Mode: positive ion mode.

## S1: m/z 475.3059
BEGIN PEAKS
475.3054/10000 C28H43O6+ (precursor)
457.2960/941 C28H41O5+ loss of H2O
149.0968/988 C10H13O+
135.0807/768 C9H11O+
133.1013/2590 C10H13+
121.1014/323 C9H13+
119.0854/2720 C9H11+
107.0859/330 C8H11+
105.0699/313 C8H9+
95.0857/309 C7H11+
93.0700/594 C7H9+
81.0703/638 C6H9+
79.0546/353 C6H7+
67.0549/309 C5H7+
END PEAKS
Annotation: The ion is C28H43O6+. RT 5.0 min.

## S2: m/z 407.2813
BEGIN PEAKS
407.2819/4153 C24H39O5+ (precursor)
389.2698/3259
371.2602/3328
353.2477/2949
149.0963/4860 C10H13O+
137.0597/5795
133.1014/3565 C10H13+
121.1015/3363 C9H13+
109.0650/5042 C7H9O+
107.0857/6854 C8H11+
105.0700/2797 C8H9+
95.0858/3380 C7H11+
93.0700/4847 C7H9+
81.0702/10000 C6H9+
END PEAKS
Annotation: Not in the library, but it fragments like 5-[5-(acetyloxymethyl)-1,2,4a-trimethyl-7-oxo-3,4,8,8a-tetrahydro-2H-naphthalen-1-yl]-3-methylpentanoic acid (CC(=O)OCC1=CC(=O)CC2C1(C)CCC(C)C2(C)CCC(C)CC(=O)O) offset by +28.0313 = +C2H4. (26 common, 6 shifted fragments) That gives C24H38O5 ([M+H]+). Treat the relationship as a lead only. RT 4.9 min.

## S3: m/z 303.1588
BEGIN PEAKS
303.1587/9155 C18H23O4+ (precursor)
285.1487/1541 C18H21O3+ loss of H2O
205.0862/3755 C12H13O3+ loss of C6H10O
189.1638/1837 C14H21+ loss of C4H2O4
180.1021/1395
165.0549/10000 C9H9O3+ loss of C9H14O
161.0964/1469 C11H13O+ loss of C7H10O3
133.1013/806 C10H13+ loss of C8H10O4
119.0491/710 C8H7O+ loss of C10H16O3
109.1013/1036 C8H13+ loss of C10H10O4
107.0856/828 C8H11+ loss of C10H12O4
95.0856/811 C7H11+
83.0857/1302 C6H11+
81.0701/847 C6H9+
END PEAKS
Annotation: The ion is C18H23O4+. RT 4.4 min.

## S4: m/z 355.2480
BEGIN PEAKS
355.2456/10000 C20H35O5+ (precursor)
319.2260/962 C20H31O3+ loss of 2 H2O
301.2148/1351
291.1932/1019
145.1015/957 C11H13+
135.1173/937 C10H15+
133.1016/1248 C10H13+
119.0858/907 C9H11+
107.0857/1005 C8H11+
105.0701/886 C8H9+
95.0858/1678 C7H11+
93.0701/991 C7H9+
85.0287/1682
81.0702/2028 C6H9+
END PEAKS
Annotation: [M+H]+ of C20H34O5; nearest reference CC1CCC2(CO)C(C(=O)O)=CCCC2C1(C)CCC(CO)CCO, or a close isomer. Class: Prenol lipids. RT 4.4 min.

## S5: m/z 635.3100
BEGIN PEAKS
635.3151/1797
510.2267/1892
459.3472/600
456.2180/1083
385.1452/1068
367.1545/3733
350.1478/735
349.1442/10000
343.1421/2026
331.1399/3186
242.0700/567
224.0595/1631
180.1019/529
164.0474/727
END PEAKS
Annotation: Unassigned. RT 4.5 min.

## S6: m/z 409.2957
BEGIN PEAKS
391.2863/2856 C24H39O4+ loss of H2O
373.2741/2681 C24H37O3+ loss of 2 H2O
261.1847/3237 C17H25O2+ loss of C7H16O3
137.0598/10000 C8H9O2+
133.1014/4229 C10H13+
109.1013/4734 C8H13+
109.0651/5298 C7H9O+
107.0858/3386 C8H11+
99.0442/2837 C5H7O2+
95.0857/3618 C7H11+
93.0700/4407 C7H9+
85.1014/3337 C6H13+
81.0701/9683 C6H9+
67.0547/2683 C5H7+
END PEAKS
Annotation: Ion formula probably C24H41O5+. Another ion of the same compound would help confirm this. RT 5.1 min.

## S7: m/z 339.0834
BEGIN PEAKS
339.0836/7275 C15H19N2O3S2+ (precursor)
190.0323/7690 C10H8NOS+ loss of C5H11NO2S
186.0585/10000 C8H12NO2S+ loss of C7H7NOS
180.0476/833 C9H10NOS+ loss of C6H9NO2S
160.0429/6660 C6H10NO2S+ loss of C9H9NOS
158.0638/673 C7H12NOS+ loss of C8H7NO2S
131.0855/1044
129.0700/344
126.0372/420 C6H8NS+
95.0856/362
93.0698/383
91.0545/425
81.0700/579 C6H9+
70.9954/341 C3H3S+
END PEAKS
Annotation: C15H18N2O3S2, [M+H]+: Pyochelin Methyl Ester or an isomer (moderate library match). O(C)C(=O)C1CSC(C2CSC(c3ccccc3O)=N2)N1C. (Organic acids and derivatives / Carboxylic acids and derivatives). RT 5.1 min.

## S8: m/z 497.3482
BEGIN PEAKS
149.0960/4019 C10H13O+
131.0855/3884 C10H11+
121.1013/4504 C9H13+
119.0857/4592 C9H11+
109.1015/3586 C8H13+
107.0856/3606 C8H11+
99.0805/8237 C6H11O+
95.0857/7881 C7H11+
93.0701/4990 C7H9+
85.0650/4456 C5H9O+
83.0857/5435 C6H11+
81.0701/10000 C6H9+
69.0702/3789 C5H9+
55.0548/3508 C4H7+
END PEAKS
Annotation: Ion formula probably C28H49O7+. Another ion of the same compound would help confirm this. RT 4.8 min.

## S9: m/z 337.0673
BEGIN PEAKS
337.0676/10000 C15H17N2O3S2+ (precursor)
319.1888/226
301.2155/349
293.0769/215 C14H17N2OS2+ loss of CO2
292.0661/386
291.0617/3823 C14H15N2OS2+ loss of CH2O2
250.0356/2417 C12H12NOS2+ loss of C3H5NO2
233.0746/1167 C12H13N2OS+ loss of C3H4O2S
133.1014/202 C10H13+
119.0857/189 C9H11+
107.0858/182 C8H11+
86.9902/277 C3H3OS+
81.0701/238 C6H9+
58.9956/377 C2H3S+
END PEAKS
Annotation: Best formula C15H16N2O3S2 as [M+H]+; not identified further. RT 4.6 min.

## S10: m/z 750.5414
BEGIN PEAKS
750.5425/1606 C41H78NNaO7P+ (precursor)
707.5004/2190 C39H73NaO7P+ loss of C2H5N
164.0087/10000 C2H8NNaO4P+
145.9983/1592 C2H6NNaO3P+
121.1014/1383 C9H13+
120.9663/9443
97.0651/1333 C6H9O+
95.0857/2930 C7H11+
93.0700/1401 C7H9+
83.0857/1632 C6H11+
81.0702/3228 C6H9+
69.0704/1719 C5H9+
69.0339/1301 C4H5O+
67.0548/1958 C5H7+
END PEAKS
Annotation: The ion is C41H78NNaO7P+. Class: Glycerophospholipids. RT 7.7 min.

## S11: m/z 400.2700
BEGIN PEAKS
347.2216/4478 C21H31O4+ loss of 2 H2O + NH3
237.1489/7471 C14H21O3+ loss of C7H17NO3
219.1383/6748 C14H19O2+ loss of C7H19NO4
201.1275/10000 C14H17O+ loss of C7H21NO5
183.1167/4783 C14H15+
173.1325/5435 C13H17+
161.0960/5298 C11H13O+
159.1170/5391 C12H15+
133.1013/6284 C10H13+
119.0858/3911 C9H11+
115.0756/4624 C6H11O2+
95.0857/5796 C7H11+
81.0701/5239 C6H9+
69.0703/3882 C5H9+
END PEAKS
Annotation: Likely formula C21H34O6 ([M+NH4]+, ion C21H38NO6+). RT 4.6 min.

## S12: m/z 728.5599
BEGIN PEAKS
390.2776/2744 C20H41NO4P+
339.2898/10000 C21H39O3+
337.2738/4426 C21H37O3+
121.1013/1715 C9H13+
109.1014/1779 C8H13+
97.1014/1797 C7H13+
95.0856/2930 C7H11+
93.0701/1261 C7H9+
83.0858/2263 C6H11+
81.0702/2827 C6H9+
69.0703/2598 C5H9+
67.0547/2129 C5H7+
57.0705/1289 C4H9+
55.0548/1285 C4H7+
END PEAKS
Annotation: Likely formula C41H78NO7P ([M+H]+, ion C41H79NO7P+). Class: Glycerophospholipids. RT 5.5 min.

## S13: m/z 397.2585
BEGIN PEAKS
397.2542/9010
361.2377/9430 C22H33O4+ loss of 2 H2O
343.2277/9108 C22H31O3+ loss of 3 H2O
325.2165/8518 C22H29O2+ loss of H8O4
149.0961/5534 C10H13O+
145.1017/6528 C11H13+
133.1013/8931 C10H13+
121.1013/6741 C9H13+
119.0857/6233 C9H11+
107.0857/6177 C8H11+
95.0857/10000 C7H11+
93.0699/5685 C7H9+
81.0704/9777 C6H9+
79.0545/6030 C6H7+
END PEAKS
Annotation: Likely formula C22H36O6 ([M+H]+, ion C22H37O6+). RT 4.5 min.

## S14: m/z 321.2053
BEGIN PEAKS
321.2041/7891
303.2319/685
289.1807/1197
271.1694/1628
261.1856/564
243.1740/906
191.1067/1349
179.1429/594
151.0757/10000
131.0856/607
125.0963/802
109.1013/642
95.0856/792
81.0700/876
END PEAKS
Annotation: Not annotated. RT 5.2 min.

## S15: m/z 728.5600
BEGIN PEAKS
392.2931/3203 C20H43NO4P+
390.2772/2341 C20H41NO4P+
339.2901/10000 C21H39O3+
337.2741/9277 C21H37O3+
135.1172/1731 C10H15+
109.1014/1989 C8H13+
97.1014/2458 C7H13+
95.0856/3618 C7H11+
83.0858/2898 C6H11+
81.0702/4199 C6H9+
69.0703/2964 C5H9+
67.0548/3369 C5H7+
59.0497/3667 C3H7O+
57.0340/2271 C3H5O+
END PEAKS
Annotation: Likely formula C41H78NO7P ([M+H]+, ion C41H79NO7P+). Class: Glycerophospholipids. RT 7.7 min.

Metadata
Source: Homo sapiens
Mass spectrometer: Q Exactive
Material: urine
Extract: methanol
Method: C18 positive ESI, Q Exactive
Clinical group: healthy
Study: Amerindians UrbanizationGradient
Keywords: feces, urine, skin, urban
Repository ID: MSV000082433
